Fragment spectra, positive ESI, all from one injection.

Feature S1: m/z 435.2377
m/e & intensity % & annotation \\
181.086 & 100 & C10H13O3+ \\
99.045 & 97 & C5H7O2+ \\
135.081 & 65 &  \\
163.075 & 60 & C10H11O2+ \\
83.050 & 52 & C5H7O+ \\
95.050 & 49 & C6H7O+ \\
93.070 & 47 & C7H9+ \\
207.138 & 44 & C13H19O2+ \\
121.065 & 32 & C8H9O+ \\
123.081 & 31 &  \\
107.086 & 28 & C8H11+ \\
109.065 & 26 & C7H9O+ \\
149.096 & 24 &  \\
165.091 & 21 & C10H13O2+ \\
Result: Ion formula C24H35O7+; adduct and structure open. Estimated probability 0.99. tR 319 s.

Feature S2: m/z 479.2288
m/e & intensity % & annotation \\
479.229 & 100 & precursor \\
421.187 & 23 & C23H25N4O4+ (loss of C3H6O) \\
377.161 & 15 & C21H21N4O3+ \\
323.114 & 12 & C17H15N4O3+ \\
461.219 & 8 & C26H29N4O4+ (loss of H2O) \\
297.134 & 7 & C16H17N4O2+ \\
378.169 & 6 & C21H22N4O3+• \\
337.129 & 6 & C18H17N4O3+ \\
281.103 & 4 & C15H13N4O2+ \\
349.166 & 1 & C20H21N4O2+ \\
437.218 & 1 & C24H29N4O4+ (loss of C2H2O) \\
109.102 & 1 & C8H13+ \\
363.145 & 1 & C20H19N4O3+ \\
361.166 & 1 & C21H21N4O2+ \\
Result: Ion C26H31N4O5+, likely [M+H]+ of C26H30N4O5; structure open. Estimated probability 0.99. tR 304 s.

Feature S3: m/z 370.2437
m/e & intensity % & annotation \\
117.055 & 100 & C5H9O3+ \\
131.070 & 25 & C6H11O3+ \\
89.060 & 16 & C4H9O2+ \\
103.076 & 13 & C5H11O2+ \\
353.217 & 8 & C16H33O8+ (loss of NH3) \\
161.081 & 8 & C7H13O4+ \\
133.086 & 7 &  \\
103.039 & 7 & C4H7O3+ \\
147.102 & 5 & C7H15O3+ \\
175.097 & 4 & C8H15O4+ \\
117.091 & 4 & C6H13O2+ \\
Result: Ion C16H36NO8+, likely [M+NH4]+ of C16H32O8; structure open. Class: Carboxylic acids and derivatives. Estimated probability 0.97. tR 312 s.

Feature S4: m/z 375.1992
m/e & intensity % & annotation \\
375.199 & 100 & precursor \\
303.178 & 32 & C13H28NaO6+ (loss of C3H4O2) \\
317.193 & 11 & C14H30NaO6+ (loss of C2H2O2) \\
357.143 & 3 &  \\
Result: Ion C16H32NaO8+, likely [M+Na]+ of C16H32O8; structure open. Class: Carboxylic acids and derivatives. Estimated probability 0.97. tR 312 s.

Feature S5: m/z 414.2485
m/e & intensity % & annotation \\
151.112 & 100 & C10H15O+ \\
117.055 & 77 & C5H9O3+ \\
153.091 & 75 & C9H13O2+ \\
205.122 & 55 & C13H17O2+ \\
301.179 & 45 & C19H25O3+ \\
149.096 & 41 &  \\
119.086 & 39 & C9H11+ \\
121.065 & 38 & C8H9O+ \\
233.154 & 36 & C15H21O2+ \\
303.195 & 34 & C19H27O3+ \\
89.060 & 31 & C4H9O2+ \\
177.091 & 26 & C11H13O2+ \\
135.081 & 25 &  \\
215.143 & 23 & C15H19O+ \\
Result: Ion C21H36NO7+, likely [M+NH4]+ of C21H32O7; structure open. Estimated probability 0.98. tR 302 s.

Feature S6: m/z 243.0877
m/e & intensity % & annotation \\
243.087 & 100 & precursor \\
172.087 & 18 & C10H10N3+ (loss of C2HNO2) \\
216.076 & 16 & C11H10N3O2+ (loss of HCN) \\
200.082 & 6 & C11H10N3O+ (loss of HNCO) \\
198.066 & 3 & C11H8N3O+ (loss of CH3NO) \\
190.097 & 1 &  \\
Result: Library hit: lumichrome; C12H10N4O2; [M+H]+; Cc1cc2nc3[nH]c(=O)[nH]c(=O)c3nc2cc1C. Class: Organoheterocyclic compounds > Pteridines and derivatives. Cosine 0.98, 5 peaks. tR 318 s.

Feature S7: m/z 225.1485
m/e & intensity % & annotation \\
85.029 & 100 & C4H5O2+ \\
207.138 & 88 & C13H19O2+ (loss of H2O) \\
123.117 & 69 & C9H15+ \\
99.044 & 67 & C5H7O2+ \\
225.148 & 34 & precursor \\
167.106 & 31 & C10H15O2+ (loss of C3H6O) \\
107.086 & 28 & C8H11+ \\
183.138 & 26 & C11H19O2+ (loss of C2H2O) \\
109.065 & 22 & C7H9O+ \\
123.080 & 17 &  \\
149.096 & 17 &  \\
121.101 & 16 &  \\
151.075 & 13 & C9H11O2+ (loss of C4H10O) \\
125.096 & 12 & C8H13O+ \\
Result: Ion formula C13H21O3+; adduct and structure open. Estimated probability 1.00. tR 313 s.

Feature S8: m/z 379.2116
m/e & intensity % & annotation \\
141.055 & 100 & C7H9O3+ \\
167.107 & 90 & C10H15O2+ \\
347.186 & 43 & C20H27O5+ (loss of CH4O) \\
121.101 & 37 &  \\
109.065 & 37 & C7H9O+ \\
149.096 & 32 &  \\
329.175 & 30 & C20H25O4+ (loss of CH6O2) \\
95.050 & 29 & C6H7O+ \\
83.050 & 25 & C5H7O+ \\
99.044 & 25 & C5H7O2+ \\
379.213 & 24 & precursor \\
175.112 & 20 & C12H15O+ \\
111.044 & 17 & C6H7O2+ \\
93.070 & 17 & C7H9+ \\
Result: Ion formula C21H31O6+; adduct and structure open. Estimated probability 0.99. tR 312 s.

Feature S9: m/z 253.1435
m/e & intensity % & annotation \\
99.044 & 100 & C5H7O2+ \\
179.107 & 36 & C11H15O2+ (loss of C3H6O2) \\
235.133 & 34 & C14H19O3+ (loss of H2O) \\
121.065 & 31 & C8H9O+ \\
165.091 & 27 & C10H13O2+ (loss of C4H8O2) \\
207.138 & 24 & C13H19O2+ (loss of CH2O2) \\
253.143 & 23 & precursor \\
217.122 & 21 & C14H17O2+ (loss of 2 H2O) \\
123.081 & 20 &  \\
175.112 & 19 & C12H15O+ (loss of C2H6O3) \\
189.127 & 17 & C13H17O+ (loss of CH2O2 + H2O) \\
119.086 & 16 & C9H11+ \\
121.101 & 15 &  \\
149.096 & 15 &  \\
Result: Ion C14H21O4+, likely [M+H]+ of C14H20O4; structure open. Estimated probability 0.72. tR 317 s.

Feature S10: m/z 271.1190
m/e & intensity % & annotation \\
271.119 & 100 & precursor \\
186.102 & 28 & C11H12N3+ (loss of C3H3NO2) \\
214.097 & 14 & C12H12N3O+ (loss of C2H3NO) \\
253.143 & 2 &  \\
143.107 & 1 &  \\
Result: Ion C14H15N4O2+, likely [M+H]+ of C14H14N4O2; structure open. Class: Pteridines and derivatives. Estimated probability 0.98. tR 316 s.
Chance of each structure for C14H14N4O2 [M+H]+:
- 24% 3,7,8,10-tetramethylbenzo[g]pteridine-2,4-dione, Cc1cc2nc3c(=O)n(C)c(=O)nc-3n(C)c2cc1C
- 4% 1,3,7,8-tetramethylbenzo[g]pteridine-2,4-dione, Cc1cc2nc3c(=O)n(C)c(=O)n(C)c3nc2cc1C
- 72% not listed

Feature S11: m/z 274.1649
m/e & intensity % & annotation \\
167.107 & 100 & C10H15O2+ \\
239.128 & 97 & C13H19O4+ (loss of H2O + NH3) \\
257.138 & 91 & C13H21O5+ (loss of NH3) \\
113.060 & 80 & C6H9O2+ \\
193.122 & 67 & C12H17O2+ (loss of CH7NO3) \\
121.101 & 51 &  \\
221.117 & 47 & C13H17O3+ (loss of 2 H2O + NH3) \\
211.133 & 46 & C12H19O3+ (loss of CH5NO2) \\
111.081 & 39 & C7H11O+ \\
101.060 & 32 & C5H9O2+ \\
123.117 & 30 & C9H15+ \\
169.122 & 26 & C10H17O2+ \\
111.044 & 22 & C6H7O2+ \\
175.112 & 20 & C12H15O+ (loss of CH9NO4) \\
Result: Ion formula C13H24NO5+; adduct and structure open. Estimated probability 1.00. tR 310 s.

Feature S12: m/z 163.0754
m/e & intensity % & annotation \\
163.075 & 100 & precursor \\
135.080 & 43 &  \\
121.065 & 36 & C8H9O+ (loss of C2H2O) \\
91.055 & 21 & C7H7+ (loss of C3H4O2) \\
107.086 & 17 & C8H11+ (loss of C2O2) \\
117.070 & 14 & C9H9+ (loss of CH2O2) \\
119.049 & 13 & C8H7O+ (loss of C2H4O) \\
95.049 & 10 & C6H7O+ (loss of C4H4O) \\
145.065 & 7 & C10H9O+ (loss of H2O) \\
79.055 & 7 & C6H7+ (loss of C4H4O2) \\
93.070 & 6 & C7H9+ (loss of C3H2O2) \\
105.070 & 5 & C8H9+ (loss of C2H2O2) \\
107.049 & 4 & C7H7O+ (loss of C3H4O) \\
115.054 & 4 & C9H7+ (loss of CH4O2) \\
Result: Ion formula C10H11O2+; adduct and structure open. Estimated probability 1.00. tR 304 s.

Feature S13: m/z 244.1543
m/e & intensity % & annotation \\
184.133 & 100 & C10H18NO2+ (loss of C2H4O2) \\
100.112 & 82 & C6H14N+ \\
244.154 & 57 & precursor \\
85.029 & 35 & C4H5O2+ \\
102.055 & 15 & C4H8NO2+ \\
169.086 & 12 & C9H13O3+ (loss of C3H9NO) \\
145.049 & 11 & C6H9O4+ (loss of C6H13N) \\
123.081 & 8 &  \\
117.055 & 7 & C5H9O3+ \\
83.086 & 7 & C6H11+ \\
167.107 & 7 & C10H15O2+ (loss of C2H7NO2) \\
121.101 & 5 &  \\
212.128 & 5 & C11H18NO3+ (loss of CH4O) \\
Result: Ion formula C12H22NO4+; adduct and structure open. Estimated probability 1.00. tR 313 s.

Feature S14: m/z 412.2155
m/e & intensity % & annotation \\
233.153 & 100 & C15H21O2+ \\
215.143 & 57 & C15H19O+ \\
88.040 & 16 & C3H6NO2+ \\
99.044 & 13 & C5H7O2+ \\
121.101 & 13 &  \\
167.107 & 11 & C10H15O2+ \\
273.185 & 9 & C18H25O2+ \\
193.122 & 9 & C12H17O2+ \\
95.050 & 9 & C6H7O+ \\
145.101 & 8 &  \\
135.080 & 6 &  \\
179.107 & 6 & C11H15O2+ \\
149.096 & 6 &  \\
189.127 & 5 & C13H17O+ \\
Result: Ion C21H34NO5S+, likely [M+H]+ of C21H33NO5S; structure open. Estimated probability 0.86. tR 303 s.

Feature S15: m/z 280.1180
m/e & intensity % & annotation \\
134.096 & 100 & C9H12N+ \\
180.102 & 24 & C10H14NO2+ \\
234.112 & 13 & C13H16NO3+ (loss of CH2O2) \\
101.024 & 12 & C4H5O3+ \\
234.081 & 9 &  \\
262.075 & 9 &  \\
216.102 & 6 & C13H14NO2+ (loss of CH2O2 + H2O) \\
262.107 & 5 & C14H16NO4+ (loss of H2O) \\
182.049 & 5 &  \\
99.044 & 4 & C5H7O2+ \\
107.049 & 4 & C7H7O+ \\
117.070 & 4 & C9H9+ \\
Result: Ion C14H18NO5+, likely [M+H]+ of C14H17NO5; structure open. Class: Carboxylic acids and derivatives. Estimated probability 1.00. tR 306 s.

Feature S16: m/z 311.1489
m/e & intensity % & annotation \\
233.117 & 100 & C14H17O3+ (loss of C2H6O3) \\
127.075 & 60 & C7H11O2+ \\
293.138 & 44 & C16H21O5+ (loss of H2O) \\
139.075 & 42 & C8H11O2+ \\
275.128 & 36 & C16H19O4+ (loss of 2 H2O) \\
247.133 & 34 & C15H19O3+ (loss of CH2O2 + H2O) \\
265.143 & 28 & C15H21O4+ (loss of CH2O2) \\
311.147 & 18 & precursor \\
219.138 & 15 & C14H19O2+ (loss of C2H4O4) \\
149.060 & 14 & C9H9O2+ \\
109.065 & 13 & C7H9O+ \\
177.091 & 12 & C11H13O2+ \\
121.065 & 12 & C8H9O+ \\
205.122 & 10 & C13H17O2+ \\
Result: Ion C16H23O6+, likely [M+H]+ of C16H22O6; structure open. Estimated probability 0.93. tR 307 s.

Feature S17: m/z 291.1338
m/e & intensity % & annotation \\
291.133 & 100 & precursor \\
228.102 & 31 & C14H14NO2+ (loss of CH5NO2) \\
273.123 & 22 & C15H17N2O3+ (loss of H2O) \\
245.128 & 18 & C14H17N2O2+ (loss of CH2O2) \\
246.112 & 15 & C14H16NO3+ (loss of CH3NO) \\
274.107 & 15 & C15H16NO4+ (loss of NH3) \\
154.050 & 14 & C7H8NO3+ \\
243.112 & 11 & C14H15N2O2+ (loss of CH4O2) \\
138.091 & 11 & C8H12NO+ \\
140.070 & 8 & C7H10NO2+ \\
255.112 & 7 & C15H15N2O2+ (loss of 2 H2O) \\
242.104 & 7 & C14H14N2O2+• \\
200.107 & 6 & C13H14NO+ (loss of C2H5NO3) \\
124.076 & 6 & C7H10NO+ \\
Result: Ion C15H19N2O4+, likely [M+H]+ of C15H18N2O4; structure open. Estimated probability 0.81. tR 310 s.

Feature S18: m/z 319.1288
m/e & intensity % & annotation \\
301.118 & 100 & C16H17N2O4+ (loss of H2O) \\
319.127 & 43 & precursor \\
273.123 & 35 & C15H17N2O3+ (loss of CH2O2) \\
283.107 & 18 & C16H15N2O3+ (loss of 2 H2O) \\
255.113 & 14 & C15H15N2O2+ (loss of CH2O2 + H2O) \\
259.109 & 13 & C14H15N2O3+ (loss of C2H4O2) \\
256.097 & 9 & C15H14NO3+ (loss of CH5NO2) \\
241.099 & 9 &  \\
228.090 & 8 &  \\
135.080 & 8 &  \\
188.107 & 6 & C12H14NO+ \\
216.102 & 5 & C13H14NO2+ \\
245.092 & 5 & C13H13N2O3+ (loss of C3H6O2) \\
219.099 & 5 &  \\
Result: Ion C16H19N2O5+, likely [M+H]+ of C16H18N2O5; structure open. Estimated probability 0.89. tR 310 s.

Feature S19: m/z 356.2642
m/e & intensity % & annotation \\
89.060 & 100 & C4H9O2+ \\
103.076 & 61 & C5H11O2+ \\
147.102 & 47 & C7H15O3+ \\
339.238 & 39 & C16H35O7+ (loss of NH3) \\
117.091 & 28 & C6H13O2+ \\
205.143 & 22 &  \\
161.117 & 19 & C8H17O3+ \\
101.060 & 10 & C5H9O2+ \\
223.154 & 9 & C10H23O5+ \\
175.133 & 7 & C9H19O3+ \\
281.196 & 6 & C13H29O6+ (loss of C3H9NO) \\
219.159 & 6 &  \\
87.045 & 5 & C4H7O2+ \\
Result: Ion C16H38NO7+, likely [M+NH4]+ of C16H34O7; structure open. Class: Organooxygen compounds. Estimated probability 0.98. tR 305 s.
Chance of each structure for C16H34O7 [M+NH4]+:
- 7% OCCCOCCCOCCCOCCCOCCOCCO (in silico)
- 4% CC(O)COC(C)COC(C)COC(C)COCCOCCO
- 89% not listed

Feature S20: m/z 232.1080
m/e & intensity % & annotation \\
205.097 & 100 & C11H13N2O2+ (loss of HCN) \\
232.108 & 97 & precursor \\
187.087 & 64 & C11H11N2O+ (loss of CH3NO) \\
159.092 & 15 & C10H11N2+ (loss of C2H3NO2) \\
Result: Ion C12H14N3O2+, likely [M+H]+ of C12H13N3O2; structure open. Estimated probability 0.99. tR 321 s.
Chance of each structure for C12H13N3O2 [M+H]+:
- 43% 4,6,7-trimethyl-3-oxoquinoxaline-2-carboxamide, Cc1cc2nc(C(N)=O)c(=O)n(C)c2cc1C
- 57% not listed

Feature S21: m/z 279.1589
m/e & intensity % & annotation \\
99.045 & 100 & C5H7O2+ \\
203.107 & 64 & C13H15O2+ (loss of C3H8O2) \\
261.148 & 60 & C16H21O3+ (loss of H2O) \\
85.065 & 57 & C5H9O+ \\
175.112 & 49 & C12H15O+ \\
279.159 & 48 & precursor \\
243.138 & 48 & C16H19O2+ (loss of 2 H2O) \\
165.091 & 40 & C10H13O2+ \\
221.117 & 33 & C13H17O3+ (loss of C3H6O) \\
157.101 & 33 & C12H13+ \\
201.128 & 30 & C14H17O+ (loss of C2H6O3) \\
233.099 & 29 &  \\
161.096 & 28 & C11H13O+ \\
113.060 & 26 & C6H9O2+ \\
Result: Ion formula C16H23O4+; adduct and structure open. Estimated probability 1.00. tR 320 s.

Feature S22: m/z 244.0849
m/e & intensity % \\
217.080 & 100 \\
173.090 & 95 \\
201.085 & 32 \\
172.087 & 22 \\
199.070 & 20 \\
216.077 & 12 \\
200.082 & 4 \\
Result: Not annotated. tR 320 s.

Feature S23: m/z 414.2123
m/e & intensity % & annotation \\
103.039 & 100 & C4H7O3+ \\
237.112 & 76 & C13H17O4+ \\
379.176 & 68 & C20H27O7+ (loss of H2O + NH3) \\
95.050 & 61 & C6H7O+ \\
333.169 & 57 & C19H25O5+ (loss of CH7NO3) \\
361.165 & 54 & C20H25O6+ (loss of 2 H2O + NH3) \\
83.050 & 49 & C5H7O+ \\
161.096 & 47 & C11H13O+ \\
101.060 & 46 & C5H9O2+ \\
195.102 & 45 & C11H15O3+ \\
109.065 & 45 & C7H9O+ \\
111.044 & 44 & C6H7O2+ \\
117.055 & 43 & C5H9O3+ \\
173.096 & 42 & C12H13O+ \\
Result: Ion C20H32NO8+, likely [M+NH4]+ of C20H28O8; structure open. Estimated probability 0.97. tR 309 s.

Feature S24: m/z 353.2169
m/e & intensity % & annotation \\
117.055 & 100 & C5H9O3+ \\
131.070 & 16 & C6H11O3+ \\
89.060 & 16 & C4H9O2+ \\
103.076 & 14 & C5H11O2+ \\
103.039 & 12 & C4H7O3+ \\
161.082 & 5 & C7H13O4+ \\
335.127 & 5 &  \\
133.086 & 5 &  \\
117.091 & 5 & C6H13O2+ \\
Result: Ion C16H33O8+, likely [M+H]+ of C16H32O8; structure open. Estimated probability 0.97. tR 313 s.

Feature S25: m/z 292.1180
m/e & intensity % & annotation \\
274.107 & 100 & C15H16NO4+ (loss of H2O) \\
292.118 & 56 & precursor \\
246.112 & 55 & C14H16NO3+ (loss of CH2O2) \\
228.102 & 49 & C14H14NO2+ (loss of CH2O2 + H2O) \\
251.047 & 28 &  \\
218.117 & 27 & C13H16NO2+ (loss of C2H2O3) \\
196.060 & 25 & C9H10NO4+ (loss of C6H8O) \\
200.107 & 20 & C13H14NO+ (loss of C2H4O4) \\
152.071 & 16 & C8H10NO2+ \\
141.055 & 16 & C7H9O3+ \\
262.107 & 15 & C14H16NO4+ (loss of CH2O) \\
124.076 & 13 & C7H10NO+ \\
178.050 & 12 & C9H8NO3+ \\
256.097 & 12 & C15H14NO3+ (loss of 2 H2O) \\
Result: Ion C15H18NO5+, likely [M+H]+ of C15H17NO5; structure open. Estimated probability 0.85. tR 308 s.

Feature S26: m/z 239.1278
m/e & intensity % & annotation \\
161.096 & 100 & C11H13O+ (loss of C2H6O3) \\
221.117 & 98 & C13H17O3+ (loss of H2O) \\
203.107 & 79 & C13H15O2+ (loss of 2 H2O) \\
239.127 & 48 & precursor \\
85.029 & 29 & C4H5O2+ \\
137.096 & 27 & C9H13O+ \\
109.101 & 24 & C8H13+ \\
193.122 & 22 & C12H17O2+ (loss of CH2O2) \\
123.081 & 18 &  \\
179.107 & 17 & C11H15O2+ (loss of C2H4O2) \\
175.112 & 16 & C12H15O+ (loss of CH2O2 + H2O) \\
139.075 & 13 & C8H11O2+ \\
165.055 & 13 & C9H9O3+ (loss of C4H10O) \\
133.101 & 13 &  \\
Result: Ion C13H19O4+, likely [M+H]+ of C13H18O4; structure open. Estimated probability 0.93. tR 316 s.

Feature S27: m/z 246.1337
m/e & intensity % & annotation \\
211.096 & 100 & C11H15O4+ (loss of H2O + NH3) \\
167.070 & 52 & C9H11O3+ (loss of C2H9NO2) \\
151.075 & 37 & C9H11O2+ (loss of C2H9NO3) \\
133.065 & 34 & C9H9O+ \\
193.086 & 31 & C11H13O3+ (loss of 2 H2O + NH3) \\
105.070 & 20 & C8H9+ \\
229.107 & 17 & C11H17O5+ (loss of NH3) \\
85.029 & 17 & C4H5O2+ \\
161.059 & 15 & C10H9O2+ (loss of CH11NO3) \\
99.044 & 14 & C5H7O2+ \\
123.080 & 13 &  \\
101.060 & 13 & C5H9O2+ \\
179.070 & 12 & C10H11O3+ (loss of CH9NO2) \\
109.065 & 7 & C7H9O+ \\
Result: Ion C11H20NO5+, likely [M+NH4]+ of C11H16O5; structure open. Estimated probability 0.99. tR 315 s.

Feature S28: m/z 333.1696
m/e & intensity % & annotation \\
149.060 & 100 & C9H9O2+ \\
205.122 & 68 & C13H17O2+ \\
179.070 & 64 & C10H11O3+ \\
202.097 & 59 &  \\
315.159 & 51 & C19H23O4+ (loss of H2O) \\
333.174 & 40 & precursor \\
187.112 & 38 & C13H15O+ \\
159.117 & 26 & C12H15+ \\
135.117 & 24 & C10H15+ \\
83.050 & 24 & C5H7O+ \\
297.148 & 24 & C19H21O3+ (loss of 2 H2O) \\
269.153 & 23 & C18H21O2+ (loss of CH2O2 + H2O) \\
113.024 & 23 & C5H5O3+ \\
119.086 & 20 & C9H11+ \\
Result: Ion formula C19H25O5+; adduct and structure open. Estimated probability 1.00. tR 309 s.

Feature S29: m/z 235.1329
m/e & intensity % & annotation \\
179.070 & 100 & C10H11O3+ (loss of C4H8) \\
161.060 & 72 & C10H9O2+ (loss of C4H10O) \\
235.132 & 72 & precursor \\
189.127 & 27 & C13H17O+ (loss of CH2O2) \\
217.122 & 26 & C14H17O2+ (loss of H2O) \\
175.112 & 24 & C12H15O+ (loss of C2H4O2) \\
151.075 & 22 & C9H11O2+ (loss of C5H8O) \\
105.070 & 20 & C8H9+ \\
83.050 & 20 & C5H7O+ \\
133.065 & 19 & C9H9O+ \\
161.096 & 16 & C11H13O+ (loss of C3H6O2) \\
123.081 & 15 &  \\
119.086 & 13 & C9H11+ \\
171.117 & 13 & C13H15+ (loss of CH2O2 + H2O) \\
Result: Ion formula C14H19O3+; adduct and structure open. Estimated probability 1.00. tR 317 s.

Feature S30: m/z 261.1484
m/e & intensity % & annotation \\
203.107 & 100 & C13H15O2+ (loss of C3H6O) \\
261.150 & 73 & precursor \\
243.137 & 67 & C16H19O2+ (loss of H2O) \\
201.127 & 46 & C14H17O+ (loss of C2H4O2) \\
157.101 & 44 & C12H13+ \\
143.086 & 31 & C11H11+ \\
215.143 & 26 & C15H19O+ (loss of CH2O2) \\
165.091 & 25 & C10H13O2+ (loss of C6H8O) \\
159.117 & 25 & C12H15+ \\
185.096 & 24 & C13H13O+ (loss of C3H8O2) \\
99.044 & 23 & C5H7O2+ \\
183.117 & 22 & C14H15+ (loss of C2H6O3) \\
184.105 & 21 &  \\
147.080 & 20 & C10H11O+ \\
Result: Ion formula C16H21O3+; adduct and structure open. Estimated probability 1.00. tR 304 s.

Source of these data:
Study organism: Bacillariophyta
Instrument: Q Exactive
Preparation in this study: Culture extracts concentrated by PPL solid-phase extraction; analysed on a Q Exactive LC-MS.
Run details: extract: PPL solid-phase extraction
Dataset: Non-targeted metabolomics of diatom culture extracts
